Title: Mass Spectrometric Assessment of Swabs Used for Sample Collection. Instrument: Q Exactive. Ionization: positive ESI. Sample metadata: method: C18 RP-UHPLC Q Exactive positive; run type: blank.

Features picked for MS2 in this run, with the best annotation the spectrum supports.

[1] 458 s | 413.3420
275.273 100 C20H35+ (loss of C8H10O2)
135.117 92 C10H15+
81.070 90 C6H9+
95.086 62 C7H11+
121.101 43
163.148 43 C12H19+
71.086 39 C5H11+
57.070 34 C4H9+
149.133 31 C11H17+
109.101 31 C8H13+
107.086 29 C8H11+
85.101 29 C6H13+
69.070 26 C5H9+
93.070 24 C7H9+
177.164 23 C13H21+
83.086 21 C6H11+
97.101 20 C7H13+
133.101 20 C10H13+
Annotation: The ion is C28H45O2+. (p = 0.96)

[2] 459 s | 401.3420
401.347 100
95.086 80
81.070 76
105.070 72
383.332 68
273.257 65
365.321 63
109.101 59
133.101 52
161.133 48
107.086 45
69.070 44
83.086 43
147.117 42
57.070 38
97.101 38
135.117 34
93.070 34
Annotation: Not annotated.

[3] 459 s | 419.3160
273.257 100 C20H33+ (loss of C6H10O4)
81.070 55 C6H9+
109.101 44 C8H13+
95.085 43 C7H11+
69.070 40 C5H9+
133.101 40 C10H13+
161.133 39 C12H17+
107.086 38 C8H11+
147.117 37 C11H15+
57.070 36 C4H9+
105.070 36 C8H9+
83.086 32 C6H11+
121.101 30
175.148 30 C13H19+
97.101 29 C7H13+
71.086 28 C5H11+
401.301 28
93.070 27 C7H9+
Annotation: Ion formula probably C26H43O4+. (p = 0.63)

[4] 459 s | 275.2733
275.273 100 C20H35+ (precursor)
135.117 89 C10H15+ (loss of C10H20)
149.133 57 C11H17+ (loss of C9H18)
95.086 55 C7H11+ (loss of C13H24)
121.101 54
81.070 50 C6H9+ (loss of C14H26)
163.148 46 C12H19+ (loss of C8H16)
107.086 40 C8H11+ (loss of C12H24)
109.101 35 C8H13+ (loss of C12H22)
93.070 34 C7H9+ (loss of C13H26)
69.070 28 C5H9+
71.086 27 C5H11+
57.070 23 C4H9+
83.086 21 C6H11+ (loss of C14H24)
85.101 18 C6H13+ (loss of C14H22)
177.164 16 C13H21+ (loss of C7H14)
67.055 14 C5H7+
97.101 14 C7H13+ (loss of C13H22)
Annotation: The ion is C20H35+. (p = 1.00)

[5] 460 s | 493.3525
493.351 100 C29H49O6+ (precursor)
57.070 13 C4H9+
89.060 12
71.086 12 C5H11+
85.101 11 C6H13+
95.086 11 C7H11+
81.070 9 C6H9+
109.101 9 C8H13+
69.070 8 C5H9+
67.055 7 C5H7+
83.086 4 C6H11+
163.073 4
119.086 4 C9H11+
107.086 3 C8H11+
55.055 3 C4H7+
121.101 3
452.272 3
135.117 3 C10H15+
Annotation: Ion formula probably C29H49O6+. This ion alone may not settle the call. (p = 0.60)

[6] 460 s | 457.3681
457.368 100 C30H49O3+ (precursor)
95.086 40 C7H11+
109.101 26 C8H13+
123.117 19 C9H15+
191.179 18 C14H23+
219.175 18 C15H23O+
439.360 17
81.070 17 C6H9+
107.085 16 C8H11+
187.148 16 C14H19+
287.237 15
121.101 15
133.101 14 C10H13+
247.170 14
201.164 14 C15H21+
229.159 13
159.117 13 C12H15+
135.117 13 C10H15+
Annotation: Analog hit: 2a-Acetoxy-3,22-stictandione | CC(=O)OC1CC2(C)C(CCC3(C)C2CCC2C4(C)CCC(C)(C)C(=O)C4CCC23C)C(C)(C)C1=O | [M+H]+ | delta -42.0106 | -C2H2O. Ion C30H49O3+, neutral C30H48O3. The scaffold is a hypothesis.

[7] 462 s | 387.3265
387.327 100 C26H43O2+ (precursor)
81.070 43 C6H9+
95.086 39 C7H11+
71.086 38 C5H11+
83.086 37 C6H11+
69.070 35 C5H9+
109.101 33 C8H13+
57.070 31 C4H9+
97.101 30 C7H13+
151.076 28 C9H11O2+
107.086 28 C8H11+
85.101 23 C6H13+
147.117 22 C11H15+
133.102 22 C10H13+
161.133 22 C12H17+
111.117 22 C8H15+
121.101 21
159.117 20 C12H15+
Annotation: Ion formula probably C26H43O2+. (p = 0.63)

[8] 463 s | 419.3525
143.070 100 C7H11O3+
95.086 75 C7H11+
81.070 65 C6H9+
69.070 62 C5H9+
109.101 53 C8H13+
71.086 53 C5H11+
121.101 52
107.086 50 C8H11+
83.086 44 C6H11+
147.117 40 C11H15+
133.101 39 C10H13+
57.070 37 C4H9+
135.117 37 C10H15+
119.086 37 C9H11+
97.101 37 C7H13+
201.164 35 C15H21+
85.101 35 C6H13+
419.348 35 C27H47O3+ (precursor)
Annotation: The ion is C27H47O3+. (p = 1.00)

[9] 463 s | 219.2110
219.211 100 C16H27+ (precursor)
135.117 59 C10H15+ (loss of C6H12)
121.101 56
149.133 46 C11H17+ (loss of C5H10)
107.086 38 C8H11+ (loss of C8H16)
93.070 36 C7H9+ (loss of C9H18)
81.070 33 C6H9+ (loss of C10H18)
95.086 32 C7H11+ (loss of C9H16)
163.148 30 C12H19+ (loss of C4H8)
109.101 20 C8H13+ (loss of C8H14)
67.055 17 C5H7+ (loss of C11H20)
79.054 15 C6H7+ (loss of C10H20)
123.117 14 C9H15+ (loss of C7H12)
69.070 14 C5H9+ (loss of C11H18)
137.133 11 C10H17+ (loss of C6H10)
177.164 11 C13H21+ (loss of C3H6)
83.086 10 C6H11+ (loss of C10H16)
57.070 7 C4H9+ (loss of C12H18)
Annotation: The ion is C16H27+. (p = 1.00)

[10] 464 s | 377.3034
377.304 100 C24H41O3+ (precursor)
89.060 75
133.086 35
71.086 32 C5H11+
57.070 27 C4H9+
195.124 23
85.101 19 C6H13+
95.086 15 C7H11+
81.070 14 C6H9+
119.086 10 C9H11+
109.101 10 C8H13+
121.101 6
107.070 6 C4H11O3+
133.101 6 C10H13+
69.070 5 C5H9+
173.132 5 C13H17+
93.070 5 C7H9+
67.055 5 C5H7+
Annotation: The ion is C24H41O3+. (p = 0.99)

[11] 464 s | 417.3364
81.070 100 C6H9+
95.086 65 C7H11+
417.341 51 C27H45O3+ (precursor)
261.258 47
135.117 46 C10H15+
163.148 37 C12H19+
109.101 35 C8H13+
399.327 28 C27H43O2+ (loss of H2O)
121.101 28
71.086 27 C5H11+
107.086 24 C8H11+
353.321 23
371.331 23
93.070 23 C7H9+
97.101 22 C7H13+
57.070 22 C4H9+
149.133 21 C11H17+
177.164 20
Annotation: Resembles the [M+H-H2O]+ spectrum of cholestan-6-oxo-3,5-diol (LMST01010126) (CC(C)CCCC(C)C1CCC2C3CC(=O)C4(O)CC(O)CCC4(C)C3CCC12C, m/z 401.3414); the precursor differs by +O. Ion formula C27H45O3+. The link is tentative.

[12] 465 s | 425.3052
243.211 100 C18H27+ (loss of C10H14O3)
95.086 33 C7H11+
123.117 29 C9H15+
81.070 29 C6H9+
109.101 28 C8H13+
147.117 24 C11H15+
135.117 24 C10H15+
121.101 22
133.101 22 C10H13+
69.070 17 C5H9+
107.086 17 C8H11+
119.086 16 C9H11+
173.132 13 C13H17+
159.117 13 C12H15+
71.086 12 C5H11+
83.086 12 C6H11+
93.070 11 C7H9+
191.179 11 C14H23+
Annotation: Ion formula probably C28H41O3+. (p = 0.77)

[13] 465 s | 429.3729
429.375 100 C29H49O2+ (precursor)
81.070 29 C6H9+
95.086 27 C7H11+
411.366 16
69.070 16 C5H9+
109.101 14 C8H13+
175.112 14 C12H15O+
57.070 11 C4H9+
71.086 11 C5H11+
159.117 11 C12H15+
107.086 11 C8H11+
97.101 11 C7H13+
83.086 9 C6H11+
393.353 9 C29H45+ (loss of 2 H2O)
135.117 9 C10H15+
121.101 9
157.101 9 C12H13+
123.117 8 C9H15+
Annotation: Ion C29H49O2+, likely [M+H]+ of C29H48O2; structure open. Class: Steroids and steroid derivatives. (p = 0.98).
Ranked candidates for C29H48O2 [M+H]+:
CCC(CCC(C)C1CCC2C3C(=O)C=C4CC(O)CCC4(C)C3CCC12C)C(C)C: 0.46
Stigmastane-3,6-dione, CCC(CCC(C)C1CCC2C3CC(=O)C4CC(=O)CCC4(C)C3CCC12C)C(C)C: 0.08
CCC(CCC(C)C1CCC2C3C(C=O)=C4CC(O)CCC4(C)C3CCC12C)C(C)C: 0.04
CCC(CCC(C)C1CCC2C3C(=O)C(=O)C4CCCCC4(C)C3CCC12C)C(C)C: 0.03
not listed: 0.39

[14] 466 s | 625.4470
437.342 100 C30H45O2+ (loss of C9H16O4)
95.086 96 C7H11+
229.159 92 C16H21O+
137.133 76 C10H17+
215.143 70 C15H19O+
419.331 70 C30H43O+
155.143 61 C10H19O+
81.070 59 C6H9+
109.101 59 C8H13+
241.159 55 C17H21O+
107.086 54 C8H11+
199.148 53 C15H19+
83.086 49 C6H11+
89.060 43
105.070 41 C8H9+
121.101 36
71.086 36 C5H11+
57.070 33 C4H9+
Annotation: The ion is C39H61O6+. (p = 0.93)

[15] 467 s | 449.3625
95.086 100 C7H11+
431.353 87 C28H47O3+ (loss of H2O)
413.342 80 C28H45O2+ (loss of 2 H2O)
81.070 75 C6H9+
69.070 65 C5H9+
109.101 63 C8H13+
107.086 61 C8H11+
71.086 60 C5H11+
143.070 57 C7H11O3+
333.315 50 C23H41O+ (loss of C5H8O3)
57.070 48 C4H9+
123.117 43 C9H15+
133.101 41 C10H13+
121.101 41
329.320 40 C24H41+ (loss of C4H8O4)
119.086 39 C9H11+
85.101 36 C6H13+
83.086 36 C6H11+
Annotation: The ion is C28H49O4+. (p = 0.98)

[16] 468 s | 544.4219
89.060 100
133.086 56
121.065 46 C8H9O+
165.091 44 C10H13O2+
57.070 39 C4H9+
71.086 33 C5H11+
359.206 31 C18H31O7+ (loss of C12H27N)
85.101 28 C6H13+
188.092 18 C8H14NO4+
333.279 18
206.103 17 C8H16NO5+
170.082 16 C8H12NO3+
152.071 15 C8H10NO2+
153.054 13 C8H9O3+
177.112 13
289.252 13 C20H33O+
209.117 13 C12H17O3+
109.101 11 C8H13+
Annotation: Ion C30H58NO7+, likely [M+NH4]+ of C30H54O7; structure open. Class: Benzene and substituted derivatives. (p = 0.96)

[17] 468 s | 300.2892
69.070 100 C5H9+
83.086 88 C6H11+
97.101 87 C7H13+
300.289 71 C18H38NO2+ (precursor)
57.070 55 C4H9+
71.086 37 C5H11+
111.117 36 C8H15+ (loss of C10H23NO2)
55.055 35 C4H7+
95.086 31 C7H11+
81.070 30 C6H9+
135.117 22 C10H15+ (loss of C8H23NO2)
282.279 20 C18H36NO+ (loss of H2O)
85.101 20 C6H13+
109.101 20 C8H13+ (loss of C10H25NO2)
121.101 19
107.086 18 C8H11+ (loss of C10H27NO2)
100.076 16 C5H10NO+
93.070 16 C7H9+
Annotation: The ion is C18H38NO2+. Class: Fatty Acyls. (p = 1.00)

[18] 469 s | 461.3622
153.091 100 C9H13O2+
415.358 25 C28H47O2+ (loss of CH2O2)
95.086 17 C7H11+
69.034 17 C4H5O+
81.070 17 C6H9+
443.352 13 C29H47O3+ (loss of H2O)
109.101 12 C8H13+
107.086 12 C8H11+
135.117 10 C10H15+
69.070 10 C5H9+
71.086 10 C5H11+
109.065 9 C7H9O+
57.070 8 C4H9+
97.101 8 C7H13+
93.070 8 C7H9+
121.101 8
85.101 7 C6H13+
83.086 6 C6H11+
Annotation: The ion is C29H49O4+. (p = 0.99)

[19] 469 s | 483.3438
483.345 100 C29H48NaO4+ (precursor)
81.070 19 C6H9+
97.101 16 C7H13+
89.060 14
57.070 13 C4H9+
209.118 13 C12H17O3+
167.107 13 C10H15O2+
71.086 11 C5H11+
125.096 10
95.086 9 C7H11+
121.065 9 C8H9O+
189.112 8 C9H17O4+
83.086 8 C6H11+
85.101 8 C6H13+
133.086 7
107.085 6 C8H11+
109.101 6 C8H13+
191.107 5 C12H15O2+
Annotation: The ion is C29H48NaO4+. This ion alone may not settle the call. (p = 0.97)

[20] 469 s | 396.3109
378.301 100 C23H40NO3+ (loss of H2O)
95.086 16 C7H11+
81.070 16 C6H9+
99.044 13 C5H7O2+
140.071 13 C7H10NO2+
379.301 13
147.117 10 C11H15+
109.101 10 C8H13+
133.101 10 C10H13+
191.180 10 C14H23+
159.117 9 C12H15+
69.070 9 C5H9+
107.086 9 C8H11+
145.102 9 C11H13+
121.101 8
83.086 8 C6H11+
135.117 8 C10H15+
98.060 8 C5H8NO+
Annotation: The ion is C23H42NO4+. (p = 0.97)

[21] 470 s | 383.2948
383.295 100 C26H39O2+ (precursor)
81.070 28 C6H9+
107.049 7 C7H7O+
175.148 6 C13H19+
95.086 5 C7H11+
147.117 5 C11H15+
109.101 5 C8H13+
113.096 5 C7H13O+
157.102 5 C12H13+
159.117 4 C12H15+
133.101 4 C10H13+
121.101 4
229.195 4 C17H25+ (loss of C9H14O2)
135.117 4 C10H15+
107.086 4 C8H11+
93.070 4 C7H9+
145.101 3 C11H13+
119.086 3 C9H11+
Annotation: The ion is C26H39O2+. (p = 0.99)

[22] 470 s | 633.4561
633.457 100 C32H66NaO10+ (precursor)
89.060 31 C4H9O2+
133.086 18 C6H13O3+
57.070 9 C4H9+
71.086 9 C5H11+
95.086 9 C7H11+
121.065 7 C8H9O+
87.044 3 C4H7O2+
307.264 3 C20H35O2+
85.101 3 C6H13+
109.102 3 C8H13+
81.070 3 C6H9+
149.096 3 C10H13O+
283.265 3 C18H35O2+
165.092 3 C10H13O2+
333.280 2 C22H37O2+
93.070 2 C7H9+
135.081 2 C9H11O+
Annotation: Ion C32H66NaO10+, likely [M+Na]+ of C32H66O10; structure open. Class: Organooxygen compounds. This ion alone may not settle the call. (p = 0.90)

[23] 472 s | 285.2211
285.221 100 C20H29O+ (precursor)
123.117 18 C9H15+ (loss of C11H14O)
147.081 14 C10H11O+ (loss of C10H18)
197.132 13 C15H17+ (loss of C5H12O)
243.174 8 C17H23O+ (loss of C3H6)
83.086 7 C6H11+
155.086 7 C12H11+ (loss of C8H18O)
189.127 6 C13H17O+ (loss of C7H12)
57.070 5 C4H9+
225.165 5 C17H21+ (loss of C3H8O)
95.086 5 C7H11+ (loss of C13H18O)
81.070 4 C6H9+
169.101 4 C13H13+ (loss of C7H16O)
69.070 4 C5H9+
133.101 3 C10H13+ (loss of C10H16O)
71.086 3 C5H11+
55.055 3 C4H7+
183.116 3 C14H15+ (loss of C6H14O)
Annotation: Ion C20H29O+, likely [M+H]+ of C20H28O; structure open. Class: Prenol lipids. (p = 0.80).
Ranked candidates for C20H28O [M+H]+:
7-Dehydroabietanone, CC(C)c1ccc2c(c1)C(=O)CC1C(C)(C)CCCC21C: 0.49
not listed: 0.51

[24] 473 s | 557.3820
191.180 100 C14H23+
247.169 80 C16H23O2+
233.154 44 C15H21O2+
95.086 34 C7H11+
185.133 32 C14H17+
109.101 29 C8H13+
203.180 28 C15H23+
187.148 27 C14H19+
81.070 25 C6H9+
121.101 23
173.133 20 C13H17+
437.342 19 C30H45O2+ (loss of C4H8O4)
135.117 17 C10H15+
171.117 16 C13H15+
154.087 16
60.045 15
201.164 15 C15H21+
147.117 14 C11H15+
Annotation: Ion C34H53O6+, likely [M+H]+ of C34H52O6; structure open. Class: Prenol lipids. (p = 0.93)

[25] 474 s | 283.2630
83.086 100 C6H11+
283.264 84 C18H35O2+ (precursor)
69.070 82 C5H9+
81.070 80 C6H9+
219.211 79 C16H27+ (loss of C2H8O2)
97.101 71 C7H13+ (loss of C11H22O2)
135.117 70 C10H15+ (loss of C8H20O2)
95.085 69 C7H11+ (loss of C11H24O2)
121.101 67
57.070 61 C4H9+
237.221 53
149.133 51 C11H17+ (loss of C7H18O2)
109.101 42 C8H13+ (loss of C10H22O2)
71.086 42 C5H11+
107.086 41 C8H11+ (loss of C10H24O2)
93.070 37 C7H9+ (loss of C11H26O2)
111.117 34 C8H15+ (loss of C10H20O2)
163.148 33
Annotation: [M+H]+ of FA 18:1, C18H34O2; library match, given at the level the spectrum supports. Compound class: fatty acid.

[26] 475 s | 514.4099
158.081 100 C7H12NO3+
60.045 100 C2H6NO+
140.071 88 C7H10NO2+
514.410 68 C29H56NO6+ (precursor)
176.092 34 C7H14NO4+
496.400 26 C29H54NO5+ (loss of H2O)
141.055 23 C7H9O3+
97.065 21 C6H9O+
81.034 19 C5H5O+
80.050 12 C5H6N+
95.049 12 C6H7O+
128.071 11 C6H10NO2+
98.060 11 C5H8NO+
112.076 9 C6H10NO+
138.091 7 C8H12NO+
123.044 7 C7H7O2+
94.065 7 C6H8N+
67.055 7 C5H7+
Annotation: Ion formula probably C29H56NO6+. (p = 0.88)

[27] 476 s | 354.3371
97.101 100 C7H13+
83.086 90 C6H11+
69.070 76 C5H9+
95.086 64 C7H11+
81.070 61 C6H9+
111.117 53 C8H15+
57.070 48 C4H9+
71.086 41 C5H11+
109.101 36 C8H13+
319.300 28 C22H39O+ (loss of H2O + NH3)
55.055 27 C4H7+
67.055 25 C5H7+
85.101 22 C6H13+
121.101 20
135.117 20 C10H15+
123.117 20 C9H15+
354.337 18 C22H44NO2+ (precursor)
125.133 17 C9H17+
Annotation: Level 3: related to FA 22:1 amide, with +O (+15.9949 Da). Ion C22H44NO2+, neutral C22H43NO2. Most simply an extra oxygen (hydroxylated or oxidized form), position undetermined. Treat the relationship as a lead only.

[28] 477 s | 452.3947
89.060 100
133.086 54
71.086 44 C5H11+
57.070 41 C4H9+
85.101 26 C6H13+
95.086 26 C7H11+
103.075 21 C5H11O2+
239.150 20 C10H23O6+
109.101 18 C8H13+
81.070 17 C6H9+
83.086 15 C6H11+
435.373 14
59.050 13 C3H7O+
107.086 12 C8H11+
97.065 12 C6H9O+
97.101 12 C7H13+
69.070 12 C5H9+
135.117 12 C10H15+
Annotation: Ion C24H54NO6+, likely [M+NH4]+ of C24H50O6; structure open. Class: Organooxygen compounds. (p = 0.91).
Ranked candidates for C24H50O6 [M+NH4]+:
CCCCCCCCCCCCCCOCCOCCOCCOCCOCCO: 0.54
not listed: 0.46

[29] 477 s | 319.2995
95.086 100 C7H11+
319.299 93 C22H39O+ (precursor)
81.070 90 C6H9+
109.101 57 C8H13+
67.055 51 C5H7+
123.117 42 C9H15+ (loss of C13H24O)
301.290 28 C22H37+ (loss of H2O)
121.101 24
83.086 19 C6H11+
93.070 19 C7H9+
137.133 18 C10H17+ (loss of C12H22O)
69.070 17 C5H9+
135.117 16 C10H15+ (loss of C12H24O)
133.101 16 C10H13+ (loss of C12H26O)
57.070 13 C4H9+
149.133 12 C11H17+ (loss of C11H22O)
147.117 11 C11H15+ (loss of C11H24O)
97.101 11 C7H13+
Annotation: The ion is C22H39O+. Class: Fatty Acyls. (p = 1.00)
